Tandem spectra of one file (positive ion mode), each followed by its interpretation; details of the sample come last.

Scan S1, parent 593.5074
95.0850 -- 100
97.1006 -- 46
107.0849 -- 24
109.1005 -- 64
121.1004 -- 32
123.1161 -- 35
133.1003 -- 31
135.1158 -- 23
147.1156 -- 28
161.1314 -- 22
C37H69O5+; most likely C37H68O5 as [M+H]+. No structure assigned. Likely class: Glycerolipids. Eluted at 58.6 min.
Peak formulas, by exact mass: m/z 161.1314 C12H17+ | m/z 147.1156 C11H15+ | m/z 135.1158 C10H15+ | m/z 133.1003 C10H13+ | m/z 123.1161 C9H15+ | m/z 121.1004 C9H13+ | m/z 109.1005 C8H13+ | m/z 107.0849 C8H11+ | m/z 97.1006 C7H13+ | m/z 95.0850 C7H11+

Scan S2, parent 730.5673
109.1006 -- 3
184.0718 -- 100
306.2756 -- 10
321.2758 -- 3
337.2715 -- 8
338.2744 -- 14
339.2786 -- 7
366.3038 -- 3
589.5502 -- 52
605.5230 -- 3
Ion formula C41H81NO7P+; adduct and structure open. Eluted at 58.7 min.
Peak formulas, by exact mass: m/z 589.5502 C39H73O3+ (loss of C2H8NO4P) | m/z 337.2715 C21H37O3+ | m/z 184.0718 C5H15NO4P+

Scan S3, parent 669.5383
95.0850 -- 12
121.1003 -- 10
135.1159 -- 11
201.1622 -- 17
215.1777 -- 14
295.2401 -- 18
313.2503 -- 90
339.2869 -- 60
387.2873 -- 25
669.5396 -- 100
Best ion formula, uncertain: C43H73O5+. Eluted at 58.7 min.
Peak formulas, by exact mass: m/z 669.5396 C43H73O5+ precursor | m/z 387.2873 C25H39O3+ | m/z 339.2869 C21H39O3+ | m/z 313.2503 C22H33O+ | m/z 295.2401 C22H31+ | m/z 215.1777 C16H23+ | m/z 201.1622 C15H21+ | m/z 135.1159 C10H15+ | m/z 121.1003 C9H13+ | m/z 95.0850 C7H11+

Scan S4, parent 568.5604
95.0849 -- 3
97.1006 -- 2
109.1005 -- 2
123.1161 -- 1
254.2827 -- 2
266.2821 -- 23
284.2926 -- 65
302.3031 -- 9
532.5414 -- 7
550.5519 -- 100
Lipid Cer 36:0;O2 (C36H73NO3, [M+H]+); chains and positions are not fixed. Eluted at 59.1 min.
Peak formulas, by exact mass: m/z 550.5519 C36H72NO2+ (loss of H2O) | m/z 532.5414 C36H70NO+ (loss of 2 H2O) | m/z 302.3031 C18H40NO2+ | m/z 284.2926 C18H38NO+ | m/z 266.2821 C18H36N+

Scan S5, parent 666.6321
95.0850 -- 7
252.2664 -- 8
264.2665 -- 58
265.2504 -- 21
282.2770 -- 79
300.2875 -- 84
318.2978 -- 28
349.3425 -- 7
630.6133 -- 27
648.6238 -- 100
Ion formula C42H84NO4+; adduct and structure open. Likely class: Sphingolipids. Eluted at 59.4 min.
Peak formulas, by exact mass: m/z 648.6238 C42H82NO3+ (loss of H2O) | m/z 630.6133 C42H80NO2+ (loss of 2 H2O) | m/z 318.2978 C18H40NO3+ | m/z 300.2875 C18H38NO2+ | m/z 282.2770 C18H36NO+ | m/z 265.2504 C18H33O+ | m/z 264.2665 C18H34N+ | m/z 252.2664 C17H34N+ | m/z 95.0850 C7H11+

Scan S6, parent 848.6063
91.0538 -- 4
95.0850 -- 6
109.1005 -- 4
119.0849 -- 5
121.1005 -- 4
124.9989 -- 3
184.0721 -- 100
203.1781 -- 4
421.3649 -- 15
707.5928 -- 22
Precursor ion composition C49H87NO8P+; no structure assigned. Eluted at 59.7 min.
Peak formulas, by exact mass: m/z 707.5928 C47H79O4+ (loss of C2H8NO4P) | m/z 421.3649 C27H49O3+ | m/z 203.1781 C15H23+ | m/z 184.0721 C5H15NO4P+ | m/z 119.0849 C9H11+ | m/z 109.1005 C8H13+ | m/z 95.0850 C7H11+

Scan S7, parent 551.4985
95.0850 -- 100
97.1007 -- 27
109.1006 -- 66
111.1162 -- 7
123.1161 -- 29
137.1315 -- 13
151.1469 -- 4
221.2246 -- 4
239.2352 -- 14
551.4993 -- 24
Ion formula C35H67O4+; adduct and structure open. Eluted at 60.1 min.
Peak formulas, by exact mass: m/z 551.4993 C35H67O4+ precursor | m/z 239.2352 C16H31O+ | m/z 151.1469 C11H19+ | m/z 137.1315 C10H17+ | m/z 123.1161 C9H15+ | m/z 111.1162 C8H15+ | m/z 109.1006 C8H13+ | m/z 97.1007 C7H13+ | m/z 95.0850 C7H11+

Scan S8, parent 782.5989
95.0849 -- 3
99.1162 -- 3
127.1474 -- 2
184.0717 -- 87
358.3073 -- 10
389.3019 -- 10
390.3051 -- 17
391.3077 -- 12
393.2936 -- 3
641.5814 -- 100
Ion formula C45H85NO7P+; adduct and structure open. Eluted at 60.4 min.
Peak formulas, by exact mass: m/z 641.5814 C43H77O3+ (loss of C2H8NO4P) | m/z 389.3019 C25H41O3+ | m/z 358.3073 C24H40NO+ | m/z 184.0717 C5H15NO4P+

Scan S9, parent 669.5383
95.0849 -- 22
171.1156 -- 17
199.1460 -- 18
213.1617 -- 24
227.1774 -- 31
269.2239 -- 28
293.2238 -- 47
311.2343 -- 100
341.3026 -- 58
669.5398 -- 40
Best ion formula, uncertain: C43H73O5+. Eluted at 60.5 min.
Peak formulas, by exact mass: m/z 669.5398 C43H73O5+ precursor | m/z 341.3026 C21H41O3+ | m/z 311.2343 C22H31O+ | m/z 293.2238 C22H29+ | m/z 269.2239 C20H29+ | m/z 227.1774 C17H23+ | m/z 213.1617 C16H21+ | m/z 199.1460 C15H19+ | m/z 171.1156 C13H15+ | m/z 95.0849 C7H11+

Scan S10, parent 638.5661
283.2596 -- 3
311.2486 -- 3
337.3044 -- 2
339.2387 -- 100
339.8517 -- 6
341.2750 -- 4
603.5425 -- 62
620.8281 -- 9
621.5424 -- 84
Ion formula C39H76NO5+; adduct and structure open. Likely class: Glycerolipids. Eluted at 60.8 min.
Peak formulas, by exact mass: m/z 621.5424 C39H73O5+ (loss of NH3) | m/z 339.2387 C19H33NO4+•

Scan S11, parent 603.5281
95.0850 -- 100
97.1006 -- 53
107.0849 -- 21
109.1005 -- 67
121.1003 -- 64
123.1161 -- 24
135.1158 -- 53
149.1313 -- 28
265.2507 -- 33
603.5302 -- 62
C39H71O4+; most likely C39H72O5 as [M+H-H2O]+. No structure assigned. Eluted at 60.8 min.
Peak formulas, by exact mass: m/z 603.5302 C39H71O4+ precursor | m/z 265.2507 C18H33O+ | m/z 149.1313 C11H17+ | m/z 135.1158 C10H15+ | m/z 123.1161 C9H15+ | m/z 121.1003 C9H13+ | m/z 109.1005 C8H13+ | m/z 107.0849 C8H11+ | m/z 97.1006 C7H13+ | m/z 95.0850 C7H11+

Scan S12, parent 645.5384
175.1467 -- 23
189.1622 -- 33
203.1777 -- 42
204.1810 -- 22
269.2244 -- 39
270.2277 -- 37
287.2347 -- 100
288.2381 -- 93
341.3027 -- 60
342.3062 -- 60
C41H73O5+; most likely C41H72O5 as [M+H]+. No structure assigned. Likely class: Glycerolipids. Eluted at 61.0 min.
Peak formulas, by exact mass: m/z 341.3027 C21H41O3+ | m/z 287.2347 C20H31O+ | m/z 269.2244 C20H29+ | m/z 203.1777 C15H23+ | m/z 189.1622 C14H21+ | m/z 175.1467 C13H19+

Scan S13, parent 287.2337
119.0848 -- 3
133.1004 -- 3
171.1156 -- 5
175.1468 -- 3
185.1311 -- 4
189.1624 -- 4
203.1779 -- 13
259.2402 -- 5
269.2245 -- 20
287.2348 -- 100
Ion formula C20H31O+; adduct and structure open. Eluted at 61.1 min.
Peak formulas, by exact mass: m/z 287.2348 C20H31O+ precursor | m/z 269.2245 C20H29+ (loss of H2O) | m/z 259.2402 C19H31+ (loss of CO) | m/z 203.1779 C15H23+ (loss of C5H8O) | m/z 189.1624 C14H21+ (loss of C6H10O) | m/z 185.1311 C14H17+ (loss of C6H14O) | m/z 175.1468 C13H19+ (loss of C7H12O) | m/z 171.1156 C13H15+ (loss of C7H16O) | m/z 133.1004 C10H13+ (loss of C10H18O) | m/z 119.0848 C9H11+ (loss of C11H20O)

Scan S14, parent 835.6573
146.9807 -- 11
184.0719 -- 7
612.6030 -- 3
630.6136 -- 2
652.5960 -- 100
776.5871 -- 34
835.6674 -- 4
Lipid SM 42:2;O2 (C47H93N2O6P, [M+Na]+); chains and positions are not fixed. Eluted at 61.5 min.
Peak formulas, by exact mass: m/z 835.6674 C47H93N2NaO6P+ precursor | m/z 776.5871 C44H84NNaO6P+ (loss of C3H9N) | m/z 146.9807 C2H5NaO4P+

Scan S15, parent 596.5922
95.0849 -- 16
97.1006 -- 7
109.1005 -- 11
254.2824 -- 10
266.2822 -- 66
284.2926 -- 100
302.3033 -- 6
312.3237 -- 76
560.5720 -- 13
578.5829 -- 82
C38H78NO3+; most likely C38H77NO3 as [M+H]+. No structure assigned. Likely class: Sphingolipids. Eluted at 61.8 min.
Peak formulas, by exact mass: m/z 578.5829 C38H76NO2+ (loss of H2O) | m/z 560.5720 C38H74NO+ (loss of 2 H2O) | m/z 312.3237 C20H42NO+ | m/z 302.3033 C18H40NO2+ | m/z 284.2926 C18H38NO+ | m/z 266.2822 C18H36N+ | m/z 254.2824 C17H36N+ | m/z 109.1005 C8H13+ | m/z 97.1006 C7H13+ | m/z 95.0849 C7H11+

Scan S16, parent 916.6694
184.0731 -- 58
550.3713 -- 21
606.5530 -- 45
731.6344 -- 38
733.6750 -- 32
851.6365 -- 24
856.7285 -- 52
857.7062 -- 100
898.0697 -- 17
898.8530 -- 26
Fragments are those of a phosphatidylcholine. Mass fits PC 46:7, C54H94NO8P, as [M+H]+. Eluted at 61.9 min.
Peak formulas, by exact mass: m/z 606.5530 C35H77NO4P+

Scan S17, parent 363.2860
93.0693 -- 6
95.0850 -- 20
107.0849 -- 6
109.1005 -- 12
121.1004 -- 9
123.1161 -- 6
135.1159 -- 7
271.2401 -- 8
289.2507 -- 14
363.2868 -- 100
Ion formula C23H39O3+; adduct and structure open. Likely class: Glycerolipids. Eluted at 62.0 min.
Peak formulas, by exact mass: m/z 363.2868 C23H39O3+ precursor | m/z 289.2507 C20H33O+ (loss of C3H6O2) | m/z 271.2401 C20H31+ (loss of C3H8O3) | m/z 135.1159 C10H15+ | m/z 123.1161 C9H15+ | m/z 121.1004 C9H13+ | m/z 109.1005 C8H13+ | m/z 107.0849 C8H11+ | m/z 95.0850 C7H11+ | m/z 93.0693 C7H9+

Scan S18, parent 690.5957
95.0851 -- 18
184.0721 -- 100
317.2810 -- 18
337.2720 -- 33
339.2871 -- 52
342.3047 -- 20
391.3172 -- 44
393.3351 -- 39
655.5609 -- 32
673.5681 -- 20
DG 40:4, C43H76O5, [M+NH4]+; diacylglycerol by its class-specific fragments. Eluted at 62.0 min.
Peak formulas, by exact mass: m/z 655.5609 C43H75O4+ (loss of H2O + NH3) | m/z 393.3351 C25H45O3+ | m/z 391.3172 C25H43O3+ | m/z 339.2871 C21H39O3+ | m/z 337.2720 C21H37O3+ | m/z 317.2810 C22H37O+ | m/z 95.0851 C7H11+

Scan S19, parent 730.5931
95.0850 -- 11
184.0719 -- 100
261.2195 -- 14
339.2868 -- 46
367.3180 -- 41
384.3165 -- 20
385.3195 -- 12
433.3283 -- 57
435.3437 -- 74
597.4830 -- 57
Level 3: TG 42:5 | C45H76O6 | [M+NH4]+. Sum composition; the individual chains are not resolved. Eluted at 62.1 min.
Peak formulas, by exact mass: m/z 597.4830 C39H65O4+ (loss of C6H15NO2) | m/z 435.3437 C27H47O4+ | m/z 433.3283 C27H45O4+ | m/z 367.3180 C23H43O3+ | m/z 339.2868 C21H39O3+ | m/z 261.2195 C18H29O+ | m/z 95.0850 C7H11+

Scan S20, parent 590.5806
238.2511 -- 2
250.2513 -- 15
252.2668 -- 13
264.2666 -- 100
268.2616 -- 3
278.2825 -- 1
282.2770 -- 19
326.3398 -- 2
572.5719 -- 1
Level 3: Cer 18:1;O2/21:0 | C39H77NO3 | [M+H-H2O]+. Eluted at 62.2 min.
Peak formulas, by exact mass: m/z 282.2770 C18H36NO+ | m/z 264.2666 C18H34N+ | m/z 252.2668 C17H34N+ | m/z 250.2513 C17H32N+

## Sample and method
Source: Mus musculus
Sample metadata: strain: C57BL/6J; method: LC-MS/MS lipidomics, HSS T3 column, Velos Orbitrap, positive mode; material: lung
Project: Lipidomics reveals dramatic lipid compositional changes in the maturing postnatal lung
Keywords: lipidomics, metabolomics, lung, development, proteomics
